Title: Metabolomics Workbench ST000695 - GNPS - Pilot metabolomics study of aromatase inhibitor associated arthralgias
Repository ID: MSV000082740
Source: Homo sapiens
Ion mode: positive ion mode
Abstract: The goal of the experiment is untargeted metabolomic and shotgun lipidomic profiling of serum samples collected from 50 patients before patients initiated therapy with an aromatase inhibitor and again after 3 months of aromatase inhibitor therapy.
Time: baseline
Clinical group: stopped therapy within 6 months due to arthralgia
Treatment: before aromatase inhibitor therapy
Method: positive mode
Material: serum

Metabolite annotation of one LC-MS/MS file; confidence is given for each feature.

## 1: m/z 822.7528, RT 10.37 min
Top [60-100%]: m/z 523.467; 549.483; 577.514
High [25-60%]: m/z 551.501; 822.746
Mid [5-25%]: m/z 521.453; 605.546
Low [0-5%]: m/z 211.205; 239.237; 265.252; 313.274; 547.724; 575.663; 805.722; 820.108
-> [M+NH4]+ of TG 48:1, C51H96O6 (rule-based lipid annotation). Only the total of carbons and double bonds is known.
Assigned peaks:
822.746 C51H100NO6+ precursor
805.722 C51H97O6+ (NH3 lost)
605.546 C39H73O4+
551.501 C35H67O4+
549.483 C35H65O4+
521.453 C33H61O4+

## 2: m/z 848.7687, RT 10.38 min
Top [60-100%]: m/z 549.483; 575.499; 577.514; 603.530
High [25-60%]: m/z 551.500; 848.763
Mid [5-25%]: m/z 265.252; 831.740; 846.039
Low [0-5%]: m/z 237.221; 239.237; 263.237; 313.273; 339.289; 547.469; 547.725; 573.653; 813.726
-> [M+NH4]+ of TG 50:2, C53H98O6 (rule-based lipid annotation). Sum composition; the individual chains are not resolved.
Assigned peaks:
848.763 C53H102NO6+ precursor
831.740 C53H99O6+ (NH3 lost)
603.530 C39H71O4+
575.499 C37H67O4+
551.500 C35H67O4+
549.483 C35H65O4+
265.252 C18H33O+

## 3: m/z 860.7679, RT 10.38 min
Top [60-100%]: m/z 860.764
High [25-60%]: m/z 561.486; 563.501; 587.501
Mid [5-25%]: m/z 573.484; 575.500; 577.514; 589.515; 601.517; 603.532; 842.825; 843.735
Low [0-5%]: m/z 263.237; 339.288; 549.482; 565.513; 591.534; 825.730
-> Level 3: TG 51:3 | C54H98O6 | [M+NH4]+.
Assigned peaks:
860.764 C54H102NO6+ precursor
603.532 C39H71O4+
601.517 C39H69O4+
589.515 C38H69O4+
587.501 C38H67O4+
577.514 C37H69O4+
575.500 C37H67O4+
573.484 C37H65O4+
563.501 C36H67O4+
561.486 C36H65O4+
339.288 C21H39O3+

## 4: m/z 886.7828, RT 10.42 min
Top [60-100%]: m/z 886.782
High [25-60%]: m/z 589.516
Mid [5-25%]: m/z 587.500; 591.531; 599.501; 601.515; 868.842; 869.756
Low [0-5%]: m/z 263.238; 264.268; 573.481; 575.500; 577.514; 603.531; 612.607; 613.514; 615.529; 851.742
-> Lipid: TG 53:4 (C56H100O6, [M+NH4]+). Only the total of carbons and double bonds is known.
Assigned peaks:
886.782 C56H104NO6+ precursor
869.756 C56H101O6+ (NH3 lost)
613.514 C40H69O4+
603.531 C39H71O4+
601.515 C39H69O4+
599.501 C39H67O4+
591.531 C38H71O4+
589.516 C38H69O4+
587.500 C38H67O4+
575.500 C37H67O4+

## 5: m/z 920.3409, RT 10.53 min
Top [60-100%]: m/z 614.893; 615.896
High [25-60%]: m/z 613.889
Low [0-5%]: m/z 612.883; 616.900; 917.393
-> Not annotated.

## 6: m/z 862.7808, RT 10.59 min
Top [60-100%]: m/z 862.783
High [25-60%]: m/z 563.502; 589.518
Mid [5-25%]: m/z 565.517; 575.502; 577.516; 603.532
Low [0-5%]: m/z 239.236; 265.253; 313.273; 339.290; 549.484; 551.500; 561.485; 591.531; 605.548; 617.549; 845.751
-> [M+NH4]+ of TG 51:2, C54H100O6 (rule-based lipid annotation).
Assigned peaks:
862.783 C54H104NO6+ precursor
605.548 C39H73O4+
603.532 C39H71O4+
591.531 C38H71O4+
589.518 C38H69O4+
577.516 C37H69O4+
575.502 C37H67O4+
565.517 C36H69O4+
563.502 C36H67O4+
561.485 C36H65O4+
551.500 C35H67O4+
549.484 C35H65O4+

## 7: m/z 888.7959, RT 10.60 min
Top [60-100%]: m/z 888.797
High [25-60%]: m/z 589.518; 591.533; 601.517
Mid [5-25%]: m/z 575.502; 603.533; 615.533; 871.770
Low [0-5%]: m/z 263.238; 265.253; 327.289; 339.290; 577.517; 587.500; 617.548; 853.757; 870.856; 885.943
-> Lipid: TG 53:3 (C56H102O6, [M+NH4]+).
Assigned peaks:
888.797 C56H106NO6+ precursor
871.770 C56H103O6+ (NH3 lost)
615.533 C40H71O4+
603.533 C39H71O4+
601.517 C39H69O4+
591.533 C38H71O4+
589.518 C38H69O4+
587.500 C38H67O4+
577.517 C37H69O4+
575.502 C37H67O4+

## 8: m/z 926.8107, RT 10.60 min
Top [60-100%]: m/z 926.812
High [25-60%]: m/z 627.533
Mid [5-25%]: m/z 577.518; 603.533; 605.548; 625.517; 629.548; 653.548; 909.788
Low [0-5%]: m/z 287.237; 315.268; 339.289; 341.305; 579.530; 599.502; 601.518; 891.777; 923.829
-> Level 3: TG 56:5 | C59H104O6 | [M+NH4]+.
Assigned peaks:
926.812 C59H108NO6+ precursor
909.788 C59H105O6+ (NH3 lost)
891.777 C59H103O5+ (H2O + NH3 lost)
653.548 C43H73O4+
629.548 C41H73O4+
627.533 C41H71O4+
625.517 C41H69O4+
605.548 C39H73O4+
603.533 C39H71O4+
601.518 C39H69O4+
599.502 C39H67O4+
579.530 C37H71O4+
577.518 C37H69O4+
341.305 C21H41O3+
339.289 C21H39O3+
315.268 C22H35O+
287.237 C20H31O+

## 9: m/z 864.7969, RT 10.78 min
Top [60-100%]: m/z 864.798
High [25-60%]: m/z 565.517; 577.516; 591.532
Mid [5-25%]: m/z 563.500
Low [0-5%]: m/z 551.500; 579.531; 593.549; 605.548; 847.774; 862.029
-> [M+NH4]+ of TG 51:1, C54H102O6 (rule-based lipid annotation).
Assigned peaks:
864.798 C54H106NO6+ precursor
605.548 C39H73O4+
591.532 C38H71O4+
579.531 C37H71O4+
577.516 C37H69O4+
565.517 C36H69O4+
563.500 C36H67O4+
551.500 C35H67O4+

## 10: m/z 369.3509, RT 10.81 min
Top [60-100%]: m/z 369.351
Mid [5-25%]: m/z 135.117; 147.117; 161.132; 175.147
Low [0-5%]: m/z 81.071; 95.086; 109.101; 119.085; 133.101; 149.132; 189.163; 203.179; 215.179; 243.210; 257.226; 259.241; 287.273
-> The ion is C27H45+. Class: Steroids and steroid derivatives. Estimated probability 1.00.
Assigned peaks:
369.351 C27H45+ precursor
287.273 C21H35+ (C6H10 lost)
259.241 C19H31+
257.226 C19H29+
243.210 C18H27+
215.179 C16H23+
203.179 C15H23+
189.163 C14H21+
175.147 C13H19+
161.132 C12H17+
149.132 C11H17+
147.117 C11H15+
135.117 C10H15+
133.101 C10H13+
119.085 C9H11+
109.101 C8H13+
95.086 C7H11+
81.071 C6H9+

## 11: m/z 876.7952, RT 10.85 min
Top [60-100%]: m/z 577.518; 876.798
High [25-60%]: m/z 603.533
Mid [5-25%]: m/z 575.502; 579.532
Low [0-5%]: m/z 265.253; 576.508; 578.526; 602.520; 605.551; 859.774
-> [M+NH4]+ of TG 52:2, C55H102O6 (rule-based lipid annotation). Sum composition; the individual chains are not resolved.
Assigned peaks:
876.798 C55H106NO6+ precursor
603.533 C39H71O4+
579.532 C37H71O4+
577.518 C37H69O4+
575.502 C37H67O4+

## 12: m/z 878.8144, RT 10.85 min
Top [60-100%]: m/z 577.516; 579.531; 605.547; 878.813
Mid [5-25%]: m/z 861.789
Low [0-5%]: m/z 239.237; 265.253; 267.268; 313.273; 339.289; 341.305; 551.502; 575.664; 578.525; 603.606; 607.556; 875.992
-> triacylglycerol; TG 52:1; C55H104O6; [M+NH4]+.
Assigned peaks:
878.813 C55H108NO6+ precursor
861.789 C55H105O6+ (NH3 lost)
605.547 C39H73O4+
579.531 C37H71O4+
577.516 C37H69O4+

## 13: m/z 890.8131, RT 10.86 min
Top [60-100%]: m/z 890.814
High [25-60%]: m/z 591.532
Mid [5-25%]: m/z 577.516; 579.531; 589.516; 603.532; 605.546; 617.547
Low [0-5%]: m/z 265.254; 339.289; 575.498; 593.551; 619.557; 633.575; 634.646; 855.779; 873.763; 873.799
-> triacylglycerol; TG 53:2; C56H104O6; [M+NH4]+.
Assigned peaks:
890.814 C56H108NO6+ precursor
617.547 C40H73O4+
605.546 C39H73O4+
603.532 C39H71O4+
593.551 C38H73O4+
591.532 C38H71O4+
589.516 C38H69O4+
579.531 C37H71O4+
577.516 C37H69O4+

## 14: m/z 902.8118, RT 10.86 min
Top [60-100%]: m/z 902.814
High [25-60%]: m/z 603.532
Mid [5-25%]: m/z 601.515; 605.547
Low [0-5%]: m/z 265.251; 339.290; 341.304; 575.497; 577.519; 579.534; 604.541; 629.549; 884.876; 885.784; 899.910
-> triacylglycerol; TG 54:3; C57H104O6; [M+NH4]+.
Assigned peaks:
902.814 C57H108NO6+ precursor
885.784 C57H105O6+ (NH3 lost)
629.549 C41H73O4+
605.547 C39H73O4+
603.532 C39H71O4+
601.515 C39H69O4+

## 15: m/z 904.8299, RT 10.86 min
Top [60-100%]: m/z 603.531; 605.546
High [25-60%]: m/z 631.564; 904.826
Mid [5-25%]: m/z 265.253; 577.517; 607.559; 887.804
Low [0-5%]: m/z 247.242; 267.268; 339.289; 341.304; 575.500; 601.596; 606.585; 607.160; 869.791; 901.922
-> Lipid: TG 54:2 (C57H106O6, [M+NH4]+). Only the total of carbons and double bonds is known.
Assigned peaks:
904.826 C57H110NO6+ precursor
887.804 C57H107O6+ (NH3 lost)
631.564 C41H75O4+
605.546 C39H73O4+
603.531 C39H71O4+
577.517 C37H69O4+
265.253 C18H33O+

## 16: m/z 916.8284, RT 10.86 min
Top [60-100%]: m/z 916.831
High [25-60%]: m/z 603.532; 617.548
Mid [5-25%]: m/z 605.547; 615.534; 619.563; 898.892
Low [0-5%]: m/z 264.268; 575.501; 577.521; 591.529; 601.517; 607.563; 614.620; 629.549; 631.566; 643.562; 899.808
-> Lipid: TG 55:3 (C58H106O6, [M+NH4]+).
Assigned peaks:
916.831 C58H110NO6+ precursor
899.808 C58H107O6+ (NH3 lost)
643.562 C42H75O4+
631.566 C41H75O4+
629.549 C41H73O4+
619.563 C40H75O4+
617.548 C40H73O4+
615.534 C40H71O4+
614.620 C42H80NO+
607.563 C39H75O4+
605.547 C39H73O4+
603.532 C39H71O4+
601.517 C39H69O4+
577.521 C37H69O4+
575.501 C37H67O4+
264.268 C18H34N+

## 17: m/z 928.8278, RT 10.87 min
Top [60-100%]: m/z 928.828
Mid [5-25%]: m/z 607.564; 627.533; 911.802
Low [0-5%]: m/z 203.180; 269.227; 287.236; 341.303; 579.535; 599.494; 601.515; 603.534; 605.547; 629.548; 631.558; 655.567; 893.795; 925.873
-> Level 3: TG 56:4 | C59H106O6 | [M+NH4]+.
Assigned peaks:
928.828 C59H110NO6+ precursor
911.802 C59H107O6+ (NH3 lost)
655.567 C43H75O4+
629.548 C41H73O4+
627.533 C41H71O4+
607.564 C39H75O4+
605.547 C39H73O4+
603.534 C39H71O4+
601.515 C39H69O4+
341.303 C21H41O3+
287.236 C20H31O+
269.227 C20H29+
203.180 C15H23+

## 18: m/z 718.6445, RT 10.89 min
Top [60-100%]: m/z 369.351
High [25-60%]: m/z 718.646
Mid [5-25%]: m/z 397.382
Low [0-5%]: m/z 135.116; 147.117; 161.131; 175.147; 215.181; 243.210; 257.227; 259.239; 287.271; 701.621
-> [M+NH4]+ of CE 22:4, C49H80O2 (rule-based lipid annotation). The chain is known only by its carbons and double bonds.
Assigned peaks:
718.646 C49H84NO2+ precursor
397.382 C29H49+
369.351 C27H45+

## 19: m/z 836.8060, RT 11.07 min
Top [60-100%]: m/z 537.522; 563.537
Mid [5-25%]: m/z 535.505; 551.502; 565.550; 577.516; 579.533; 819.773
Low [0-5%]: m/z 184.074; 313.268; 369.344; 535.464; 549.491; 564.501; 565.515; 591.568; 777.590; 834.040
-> Ion formula probably C53H106NO5+.
Assigned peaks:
819.773 C53H103O5+ (NH3 lost)
579.533 C37H71O4+
565.515 C36H69O4+
563.537 C37H71O3+
551.502 C35H67O4+
537.522 C35H69O3+
535.505 C35H67O3+

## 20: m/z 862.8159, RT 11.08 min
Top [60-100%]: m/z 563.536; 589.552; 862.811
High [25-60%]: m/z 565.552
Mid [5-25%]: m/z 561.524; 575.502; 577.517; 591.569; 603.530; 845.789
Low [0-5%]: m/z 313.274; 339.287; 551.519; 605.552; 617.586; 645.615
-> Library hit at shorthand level: TG O-52:2 | C55H104O5 | [M+NH4]+. Class: ether triacylglycerol.
Assigned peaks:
591.569 C39H75O3+
589.552 C39H73O3+
577.517 C37H69O4+
563.536 C37H71O3+
561.524 C37H69O3+

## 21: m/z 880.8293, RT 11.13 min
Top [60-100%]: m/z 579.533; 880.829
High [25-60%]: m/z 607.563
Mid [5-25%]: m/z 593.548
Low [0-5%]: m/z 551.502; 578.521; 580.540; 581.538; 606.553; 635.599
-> Lipid: TG 52:0 (C55H106O6, [M+NH4]+).
Assigned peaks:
880.829 C55H110NO6+ precursor
607.563 C39H75O4+
593.548 C38H73O4+
579.533 C37H71O4+
551.502 C35H67O4+

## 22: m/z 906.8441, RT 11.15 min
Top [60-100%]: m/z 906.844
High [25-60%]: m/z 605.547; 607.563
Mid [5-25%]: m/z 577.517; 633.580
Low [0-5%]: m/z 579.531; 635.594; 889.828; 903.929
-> Lipid: TG 54:1 (C57H108O6, [M+NH4]+).
Assigned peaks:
906.844 C57H112NO6+ precursor
633.580 C41H77O4+
607.563 C39H75O4+
605.547 C39H73O4+
577.517 C37H69O4+

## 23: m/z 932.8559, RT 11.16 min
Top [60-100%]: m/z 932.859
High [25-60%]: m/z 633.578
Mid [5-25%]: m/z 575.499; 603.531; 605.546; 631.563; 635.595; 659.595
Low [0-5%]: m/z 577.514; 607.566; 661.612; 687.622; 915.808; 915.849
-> triacylglycerol; TG 56:2; C59H110O6; [M+NH4]+.
Assigned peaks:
932.859 C59H114NO6+ precursor
661.612 C43H81O4+
659.595 C43H79O4+
635.595 C41H79O4+
633.578 C41H77O4+
631.563 C41H75O4+
605.546 C39H73O4+
603.531 C39H71O4+
575.499 C37H67O4+

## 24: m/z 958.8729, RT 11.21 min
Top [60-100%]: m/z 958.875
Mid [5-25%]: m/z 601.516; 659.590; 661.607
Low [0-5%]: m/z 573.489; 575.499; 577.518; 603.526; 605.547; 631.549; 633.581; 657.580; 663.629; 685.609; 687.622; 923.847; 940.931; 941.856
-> Level 3: TG 58:3 | C61H112O6 | [M+NH4]+.
Assigned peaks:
958.875 C61H116NO6+ precursor
941.856 C61H113O6+ (NH3 lost)
685.609 C45H81O4+
661.607 C43H81O4+
657.580 C43H77O4+
601.516 C39H69O4+
575.499 C37H67O4+
573.489 C37H65O4+

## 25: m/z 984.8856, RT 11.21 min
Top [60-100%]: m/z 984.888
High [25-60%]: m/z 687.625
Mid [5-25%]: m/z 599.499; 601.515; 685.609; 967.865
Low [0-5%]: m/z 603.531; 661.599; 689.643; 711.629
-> triacylglycerol; TG 60:4; C63H114O6; [M+NH4]+.
Assigned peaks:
984.888 C63H118NO6+ precursor
967.865 C63H115O6+ (NH3 lost)
711.629 C47H83O4+
689.643 C45H85O4+
687.625 C45H83O4+
685.609 C45H81O4+
601.515 C39H69O4+
599.499 C39H67O4+

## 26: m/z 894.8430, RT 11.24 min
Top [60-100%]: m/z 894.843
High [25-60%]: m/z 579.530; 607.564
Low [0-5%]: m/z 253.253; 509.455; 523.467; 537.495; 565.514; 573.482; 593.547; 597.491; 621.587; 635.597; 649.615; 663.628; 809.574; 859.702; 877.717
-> Level 3: TG 53:0 | C56H108O6 | [M+NH4]+.
Assigned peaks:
894.843 C56H112NO6+ precursor
649.615 C42H81O4+
635.597 C41H79O4+
607.564 C39H75O4+
593.547 C38H73O4+
579.530 C37H71O4+
509.455 C32H61O4+

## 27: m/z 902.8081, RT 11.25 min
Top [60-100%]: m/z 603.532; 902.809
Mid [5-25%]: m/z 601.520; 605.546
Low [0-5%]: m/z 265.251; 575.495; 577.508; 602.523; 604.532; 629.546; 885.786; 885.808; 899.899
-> Level 3: TG 54:3 | C57H104O6 | [M+NH4]+. Only the total of carbons and double bonds is known.
Assigned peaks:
902.809 C57H108NO6+ precursor
885.786 C57H105O6+ (NH3 lost)
629.546 C41H73O4+
605.546 C39H73O4+
603.532 C39H71O4+
601.520 C39H69O4+

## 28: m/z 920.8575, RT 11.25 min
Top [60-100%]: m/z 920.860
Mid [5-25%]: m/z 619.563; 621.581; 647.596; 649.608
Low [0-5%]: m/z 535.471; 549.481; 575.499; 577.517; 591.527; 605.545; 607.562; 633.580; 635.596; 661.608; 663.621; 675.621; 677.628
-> [M+NH4]+ of TG 55:1, C58H110O6 (rule-based lipid annotation). Only the total of carbons and double bonds is known.
Assigned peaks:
920.860 C58H114NO6+ precursor
661.608 C43H81O4+
649.608 C42H81O4+
647.596 C42H79O4+
635.596 C41H79O4+
633.580 C41H77O4+
621.581 C40H77O4+
619.563 C40H75O4+
607.562 C39H75O4+
605.545 C39H73O4+
577.517 C37H69O4+
535.471 C34H63O4+

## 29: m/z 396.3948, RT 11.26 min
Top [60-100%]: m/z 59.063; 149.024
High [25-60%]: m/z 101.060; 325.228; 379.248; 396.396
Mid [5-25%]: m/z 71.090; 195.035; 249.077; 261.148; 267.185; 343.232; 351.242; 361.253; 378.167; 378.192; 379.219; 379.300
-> No confident match or formula.
